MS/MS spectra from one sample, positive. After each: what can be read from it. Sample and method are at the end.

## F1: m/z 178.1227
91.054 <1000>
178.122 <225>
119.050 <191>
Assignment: Composition C11H16NO+; not identified further. Estimated probability 0.99. RT = 470 s.
Structure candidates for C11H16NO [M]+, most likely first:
- (2-formylphenyl)methyl-trimethylazanium, C[N+](C)(C)Cc1ccccc1C=O (0.21)
- (4-formylphenyl)methyl-trimethylazanium, C[N+](C)(C)Cc1ccc(C=O)cc1 (0.21)
- trimethyl-(2-oxo-1-phenylethyl)azanium, C[N+](C)(C)C(C=O)c1ccccc1 (0.05)
- trimethyl(phenacyl)azanium, C[N+](C)(C)CC(=O)c1ccccc1 (0.05)
- none of these (0.48)

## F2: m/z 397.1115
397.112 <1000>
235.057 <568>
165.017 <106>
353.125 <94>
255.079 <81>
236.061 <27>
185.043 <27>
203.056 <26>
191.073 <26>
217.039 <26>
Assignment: C16H22NaO10+; most likely C16H22O10 as [M+Na]+. No structure assigned. Estimated probability 0.95. RT = 118 s.
Structure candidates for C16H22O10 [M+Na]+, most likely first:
- Swertiamarin, C=CC1C(OC2OC(CO)C(O)C(O)C2O)OC=C2C(=O)OCCC21O (0.07)
- Secologanate, C=CC1C(OC2OC(CO)C(O)C(O)C2O)OC=C(C(=O)O)C1CC=O (0.06)
- Secologanic acid, C=CC1C(OC2OC(CO)C(O)C(O)C2O)OC=C2C(=O)OC(O)CC21 (0.05)
- none of these (0.82)

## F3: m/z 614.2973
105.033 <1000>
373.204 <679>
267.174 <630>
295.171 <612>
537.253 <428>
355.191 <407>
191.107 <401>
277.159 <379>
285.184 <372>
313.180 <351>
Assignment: C33H44NO10+; most likely C33H40O10 as [M+NH4]+. No structure assigned. Estimated probability 0.99. RT = 236 s

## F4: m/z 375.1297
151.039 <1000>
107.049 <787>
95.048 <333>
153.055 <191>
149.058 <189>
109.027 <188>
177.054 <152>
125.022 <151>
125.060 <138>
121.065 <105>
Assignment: C16H23O10+; most likely C16H22O10 as [M+H]+. No structure assigned. Estimated probability 0.95. RT = 119 s.
Structure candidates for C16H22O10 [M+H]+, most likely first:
- Secologanate, C=CC1C(OC2OC(CO)C(O)C(O)C2O)OC=C(C(=O)O)C1CC=O (0.10)
- Secologanic acid, C=CC1C(OC2OC(CO)C(O)C(O)C2O)OC=C2C(=O)OC(O)CC21 (0.04)
- none of these (0.86)

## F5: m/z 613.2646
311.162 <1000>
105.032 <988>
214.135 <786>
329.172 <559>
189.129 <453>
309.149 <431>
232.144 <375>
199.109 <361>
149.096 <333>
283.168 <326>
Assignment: Composition C33H41O11+; not identified further. Estimated probability 0.91. RT = 226 s

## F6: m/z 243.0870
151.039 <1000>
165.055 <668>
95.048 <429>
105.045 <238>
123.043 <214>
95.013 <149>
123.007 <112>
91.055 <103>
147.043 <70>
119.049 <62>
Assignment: C11H15O6+; most likely C11H14O6 as [M+H]+. No structure assigned. Class: Prenol lipids. Estimated probability 0.93. RT = 129 s.
Structure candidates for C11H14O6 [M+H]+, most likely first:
- Elenolic acid, COC(=O)C1=COC(C)C(C=O)C1CC(=O)O (0.12)
- CC=C1C(O)OC=C(C(=O)OC)C1CC(=O)O (in silico) (0.04)
- none of these (0.84)

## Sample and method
Instrument: Maxis II HD Bruker q-TOF
Run type: standard
Study: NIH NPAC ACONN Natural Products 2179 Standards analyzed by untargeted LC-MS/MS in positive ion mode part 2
